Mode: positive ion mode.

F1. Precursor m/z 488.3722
95.085 13 = C7H11+
109.101 14 = C8H13+
123.116 19 = C9H15+
137.132 27 = C10H17+
151.148 10 = C11H19+
179.179 20 = C13H23+
205.195 11 = C15H25+
273.148 16 = C17H21O3+
407.330 72 = C29H43O+ loss of CH7NO3
453.335 100 = C30H45O3+ loss of H2O + NH3
Assignment: Composition C30H50NO4+; not identified further. RT = 5.9 min

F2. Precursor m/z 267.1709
98.984 100 = H4O4P+
155.046 17 = C4H12O4P+
211.109 6 = C8H20O4P+ (*OP(=O)(OCCCC)OCCCC)
Assignment: [M+H]+ of C12H27O4P: Tributyl phosphate, CCCCOP(=O)(OCCCC)OCCCC. Class: Organic phosphoric acids and derivatives. RT = 6.2 min.
Possible structures for C12H27O4P [M+H]+ (probability): Tributyl phosphate, CCCCOP(=O)(OCCCC)OCCCC: 0.92; other: 0.08

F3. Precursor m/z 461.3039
309.148 3 = C20H21O3+
335.236 11 = C24H31O+
339.195 4 = C22H27O3+
351.195 17 = C23H27O3+
377.245 5
391.226 4 = C26H31O3+ loss of C5H10
405.241 8 = C27H33O3+ loss of C4H8
419.257 11 = C28H35O3+ loss of C3H6
443.293 9 = C31H39O2+ loss of H2O
461.304 100 = precursor
Assignment: Precursor ion composition C31H41O3+; no structure assigned. RT = 6.2 min

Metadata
Source given for the study: soil microbial community
MS platform: LTQ Orbitrap Velos Pro
Time: 30 min after wet-up
Treatment: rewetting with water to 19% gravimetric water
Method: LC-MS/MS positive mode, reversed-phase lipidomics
Material: arid grassland soil
Study: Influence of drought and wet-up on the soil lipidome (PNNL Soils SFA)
Tags: soil lipidomics, drought, wet-up
